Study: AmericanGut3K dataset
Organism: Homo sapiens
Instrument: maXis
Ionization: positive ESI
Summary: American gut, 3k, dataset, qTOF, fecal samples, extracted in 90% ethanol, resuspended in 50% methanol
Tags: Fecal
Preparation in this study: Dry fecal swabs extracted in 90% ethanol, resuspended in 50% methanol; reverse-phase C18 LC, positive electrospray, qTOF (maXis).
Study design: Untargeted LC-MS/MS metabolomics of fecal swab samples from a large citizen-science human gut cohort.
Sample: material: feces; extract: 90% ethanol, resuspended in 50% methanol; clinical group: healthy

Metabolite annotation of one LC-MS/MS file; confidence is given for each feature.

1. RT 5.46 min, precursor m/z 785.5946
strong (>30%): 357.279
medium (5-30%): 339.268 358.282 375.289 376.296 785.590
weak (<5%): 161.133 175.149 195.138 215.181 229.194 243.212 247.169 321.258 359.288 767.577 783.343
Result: The ion is C48H81O8+. Estimated probability 1.00.
Peak assignments: 339.268: C24H35O+ | 357.279: C24H37O2+ | 375.289: C24H39O3+ | 785.590: precursor

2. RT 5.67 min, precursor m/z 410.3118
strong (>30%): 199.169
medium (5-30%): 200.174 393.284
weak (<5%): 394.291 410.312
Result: Likely formula C20H40O7 ([M+NH4]+, ion C20H44NO7+). Estimated probability 0.99.
Peak assignments: 199.169: C12H23O2+ | 393.284: C20H41O7+ (loss of NH3) | 410.312: precursor
Candidates for C20H40O7 [M+NH4]+, with the chance of each: 41% CCCCCCCCCC(=O)OCCOCCOCCOCCOCCO | 59% something else

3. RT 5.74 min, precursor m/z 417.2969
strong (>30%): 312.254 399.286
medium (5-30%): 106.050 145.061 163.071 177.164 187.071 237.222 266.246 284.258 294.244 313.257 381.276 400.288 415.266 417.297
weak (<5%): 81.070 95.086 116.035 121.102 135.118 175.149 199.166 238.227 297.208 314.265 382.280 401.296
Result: Likely formula C21H40N2O6 ([M+H]+, ion C21H41N2O6+). Estimated probability 0.97.
Peak assignments: 106.050: C3H8NO3+ | 135.118: C10H15+ | 145.061: C5H9N2O3+ | 163.071: C5H11N2O4+ | 177.164: C13H21+ | 187.071: C7H11N2O4+ | 284.258: C17H34NO2+ | 294.244: C18H32NO2+ | 312.254: C18H34NO3+ | 381.276: C21H37N2O4+ (loss of 2 H2O) | 399.286: C21H39N2O5+ (loss of H2O) | 417.297: precursor
Candidates for C21H40N2O6 [M+H]+, with the chance of each: 20% CCCCCCCCCCCCCC(O)CC(=O)NCC(=O)NC(CO)C(=O)O (in silico) | 4% CC(C)CCCCCCCCCCC(O)CC(=O)NCC(=O)NC(CO)C(=O)O (in silico) | 76% something else

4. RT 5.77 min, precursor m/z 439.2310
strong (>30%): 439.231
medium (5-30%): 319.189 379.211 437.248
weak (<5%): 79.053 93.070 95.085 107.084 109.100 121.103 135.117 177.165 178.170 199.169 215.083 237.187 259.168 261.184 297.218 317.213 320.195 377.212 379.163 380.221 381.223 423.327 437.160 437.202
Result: Likely formula C21H36O8 ([M+Na]+, ion C21H36NaO8+). Estimated probability 0.95.
Peak assignments: 93.070: C7H9+ | 95.085: C7H11+ | 135.117: C10H15+ | 199.169: C12H23O2+ | 261.184: C17H25O2+ | 297.218: C19H30NaO+ | 439.231: precursor

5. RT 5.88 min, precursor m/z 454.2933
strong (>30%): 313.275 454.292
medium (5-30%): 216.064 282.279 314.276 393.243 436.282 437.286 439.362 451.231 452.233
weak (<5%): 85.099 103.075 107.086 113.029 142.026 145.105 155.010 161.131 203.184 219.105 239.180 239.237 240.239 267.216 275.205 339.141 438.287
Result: [M+H]+ of LPE 16:0, C21H44NO7P (rule-based lipid annotation).
Peak assignments: 282.279: C18H36NO+ | 313.275: C19H37O3+ | 436.282: C21H43NO6P+ (loss of H2O) | 454.292: precursor

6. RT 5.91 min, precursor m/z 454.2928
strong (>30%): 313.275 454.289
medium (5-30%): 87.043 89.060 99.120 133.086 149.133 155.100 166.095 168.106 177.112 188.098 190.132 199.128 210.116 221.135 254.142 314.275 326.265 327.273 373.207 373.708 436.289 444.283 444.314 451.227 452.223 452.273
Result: lysophosphatidylethanolamine; LPE 16:0; C21H44NO7P; [M+H]+.
Peak assignments: 89.060: C4H9O2+ | 149.133: C11H17+ | 313.275: C19H37O3+ | 454.289: precursor

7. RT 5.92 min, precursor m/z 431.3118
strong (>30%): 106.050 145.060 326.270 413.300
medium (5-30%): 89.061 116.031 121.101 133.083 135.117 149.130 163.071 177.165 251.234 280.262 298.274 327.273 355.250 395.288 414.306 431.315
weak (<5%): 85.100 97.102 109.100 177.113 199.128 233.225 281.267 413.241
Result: Likely formula C22H42N2O6 ([M+H]+, ion C22H43N2O6+). Estimated probability 0.97.
Peak assignments: 85.100: C6H13+ | 97.102: C7H13+ | 106.050: C3H8NO3+ | 109.100: C8H13+ | 121.101: C9H13+ | 135.117: C10H15+ | 145.060: C5H9N2O3+ | 163.071: C5H11N2O4+ | 298.274: C18H36NO2+ | 326.270: C19H36NO3+ | 413.300: C22H41N2O5+ (loss of H2O) | 431.315: precursor
Candidates for C22H42N2O6 [M+H]+, with the chance of each: 46% N-3-hydroxy-13-methyl-hexadecanoyl glycyl-serine, CC(C)CCCCCCCCCCCC(O)CC(=O)NCC(=O)NC(CO)C(=O)O | 4% CCCCCCCCCCCCCCC(O)CC(=O)NCC(=O)NC(CO)C(=O)O (in silico) | 50% something else

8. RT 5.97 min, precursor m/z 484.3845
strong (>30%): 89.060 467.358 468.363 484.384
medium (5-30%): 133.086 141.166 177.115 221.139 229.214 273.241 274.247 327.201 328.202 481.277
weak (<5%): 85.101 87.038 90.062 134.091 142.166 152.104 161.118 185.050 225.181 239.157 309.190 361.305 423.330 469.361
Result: The ion is C24H54NO8+. Class: Organooxygen compounds. Estimated probability 0.99.
Peak assignments: 85.101: C6H13+ | 89.060: C4H9O2+ | 221.139: C10H21O5+ | 327.201: C14H31O8+ | 467.358: C24H51O8+ (loss of NH3) | 484.384: precursor

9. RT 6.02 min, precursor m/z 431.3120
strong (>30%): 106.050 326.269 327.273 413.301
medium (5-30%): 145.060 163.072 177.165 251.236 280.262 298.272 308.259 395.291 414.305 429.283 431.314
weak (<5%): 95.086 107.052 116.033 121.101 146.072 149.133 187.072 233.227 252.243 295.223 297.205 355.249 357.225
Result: Likely formula C22H42N2O6 ([M+H]+, ion C22H43N2O6+). Estimated probability 0.98.
Peak assignments: 106.050: C3H8NO3+ | 145.060: C5H9N2O3+ | 163.072: C5H11N2O4+ | 251.236: C17H31O+ | 280.262: C18H34NO+ | 308.259: C19H34NO2+ | 326.269: C19H36NO3+ | 395.291: C22H39N2O4+ (loss of 2 H2O) | 413.301: C22H41N2O5+ (loss of H2O) | 431.314: precursor
Candidates for C22H42N2O6 [M+H]+, with the chance of each: 46% N-3-hydroxy-13-methyl-hexadecanoyl glycyl-serine, CC(C)CCCCCCCCCCCC(O)CC(=O)NCC(=O)NC(CO)C(=O)O | 4% CCCCCCCCCCCCCCC(O)CC(=O)NCC(=O)NC(CO)C(=O)O (in silico) | 50% something else

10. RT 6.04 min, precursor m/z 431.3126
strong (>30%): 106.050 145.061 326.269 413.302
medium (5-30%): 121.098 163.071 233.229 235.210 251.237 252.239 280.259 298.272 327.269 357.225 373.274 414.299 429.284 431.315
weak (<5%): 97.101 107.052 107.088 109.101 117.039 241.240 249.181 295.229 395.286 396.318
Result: Likely formula C22H42N2O6 ([M+H]+, ion C22H43N2O6+). Class: Carboxylic acids and derivatives. Estimated probability 0.95.
Peak assignments: 97.101: C7H13+ | 106.050: C3H8NO3+ | 121.098: C4H13N2O2+ | 145.061: C5H9N2O3+ | 163.071: C5H11N2O4+ | 251.237: C17H31O+ | 326.269: C19H36NO3+ | 413.302: C22H41N2O5+ (loss of H2O) | 431.315: precursor
Candidates for C22H42N2O6 [M+H]+, with the chance of each: 46% N-3-hydroxy-13-methyl-hexadecanoyl glycyl-serine, CC(C)CCCCCCCCCCCC(O)CC(=O)NCC(=O)NC(CO)C(=O)O | 4% CCCCCCCCCCCCCCC(O)CC(=O)NCC(=O)NC(CO)C(=O)O (in silico) | 50% something else

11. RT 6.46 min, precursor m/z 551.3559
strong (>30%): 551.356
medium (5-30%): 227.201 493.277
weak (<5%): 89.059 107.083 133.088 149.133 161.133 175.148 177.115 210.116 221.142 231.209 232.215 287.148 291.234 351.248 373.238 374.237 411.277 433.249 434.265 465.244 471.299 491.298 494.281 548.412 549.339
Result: Likely formula C29H52O8 ([M+Na]+, ion C29H52NaO8+). This ion alone may not settle the call. Estimated probability 0.90.
Peak assignments: 149.133: C11H17+ | 161.133: C12H17+ | 175.148: C13H19+ | 227.201: C14H27O2+ | 434.265: C23H39NaO6+• | 465.244: C23H38NaO8+ (loss of C6H14) | 491.298: C26H44NaO7+ (loss of C3H8O) | 493.277: C25H42NaO8+ (loss of C4H10) | 551.356: precursor

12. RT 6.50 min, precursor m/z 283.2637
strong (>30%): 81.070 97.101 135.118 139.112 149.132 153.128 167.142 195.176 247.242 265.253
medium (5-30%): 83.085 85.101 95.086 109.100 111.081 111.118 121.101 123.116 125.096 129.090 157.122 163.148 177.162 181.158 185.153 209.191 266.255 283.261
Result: The ion is C18H35O2+. Estimated probability 1.00.
Peak assignments: 81.070: C6H9+ | 83.085: C6H11+ | 85.101: C6H13+ | 95.086: C7H11+ | 97.101: C7H13+ | 109.100: C8H13+ | 111.081: C7H11O+ | 121.101: C9H13+ | 123.116: C9H15+ | 125.096: C8H13O+ | 135.118: C10H15+ | 139.112: C9H15O+ | 149.132: C11H17+ | 153.128: C10H17O+ | 157.122: C9H17O2+ | 167.142: C11H19O+ | 181.158: C12H21O+ | 185.153: C11H21O2+ (loss of C7H14) | 247.242: C18H31+ (loss of 2 H2O) | 265.253: C18H33O+ (loss of H2O) | 283.261: precursor

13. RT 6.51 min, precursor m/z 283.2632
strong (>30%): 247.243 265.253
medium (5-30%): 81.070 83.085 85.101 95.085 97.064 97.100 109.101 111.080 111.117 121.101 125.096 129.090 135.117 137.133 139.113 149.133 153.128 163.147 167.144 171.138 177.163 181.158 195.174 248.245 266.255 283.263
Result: The ion is C18H35O2+. Estimated probability 1.00.
Peak assignments: 81.070: C6H9+ | 83.085: C6H11+ | 85.101: C6H13+ | 95.085: C7H11+ | 97.064: C6H9O+ | 97.100: C7H13+ | 109.101: C8H13+ | 111.080: C7H11O+ | 111.117: C8H15+ | 121.101: C9H13+ | 125.096: C8H13O+ | 129.090: C7H13O2+ | 135.117: C10H15+ | 137.133: C10H17+ | 149.133: C11H17+ | 153.128: C10H17O+ | 167.144: C11H19O+ | 171.138: C10H19O2+ | 181.158: C12H21O+ | 195.174: C13H23O+ (loss of C5H12O) | 247.243: C18H31+ (loss of 2 H2O) | 265.253: C18H33O+ (loss of H2O) | 283.263: precursor

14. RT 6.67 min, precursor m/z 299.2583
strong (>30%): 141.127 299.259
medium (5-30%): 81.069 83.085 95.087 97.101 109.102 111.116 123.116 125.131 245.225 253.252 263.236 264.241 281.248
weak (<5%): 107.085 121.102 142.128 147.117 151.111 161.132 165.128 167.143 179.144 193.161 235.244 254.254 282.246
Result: The ion is C18H35O3+. Estimated probability 1.00.
Peak assignments: 81.069: C6H9+ | 83.085: C6H11+ | 97.101: C7H13+ | 107.085: C8H11+ | 111.116: C8H15+ | 121.102: C9H13+ | 123.116: C9H15+ | 141.127: C9H17O+ | 147.117: C11H15+ | 151.111: C10H15O+ | 161.132: C12H17+ | 167.143: C11H19O+ | 245.225: C18H29+ (loss of 3 H2O) | 253.252: C17H33O+ (loss of CH2O2) | 263.236: C18H31O+ (loss of 2 H2O) | 281.248: C18H33O2+ (loss of H2O) | 299.259: precursor

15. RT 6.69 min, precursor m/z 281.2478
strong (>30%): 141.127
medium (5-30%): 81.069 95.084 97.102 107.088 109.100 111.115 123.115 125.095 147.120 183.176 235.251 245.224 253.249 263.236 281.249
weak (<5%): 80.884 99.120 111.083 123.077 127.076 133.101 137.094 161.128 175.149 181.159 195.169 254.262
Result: The ion is C18H33O2+. Estimated probability 1.00.
Peak assignments: 81.069: C6H9+ | 97.102: C7H13+ | 141.127: C9H17O+ | 181.159: C12H21O+ | 263.236: C18H31O+ (loss of H2O) | 281.249: precursor

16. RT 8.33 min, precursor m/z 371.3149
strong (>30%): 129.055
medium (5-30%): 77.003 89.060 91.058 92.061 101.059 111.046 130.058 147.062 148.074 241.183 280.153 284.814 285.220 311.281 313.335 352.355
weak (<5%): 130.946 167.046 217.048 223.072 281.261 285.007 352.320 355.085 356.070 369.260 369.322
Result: The ion is C22H43O4+. Estimated probability 0.99.
Peak assignments: 101.059: C5H9O2+ | 129.055: C6H9O3+
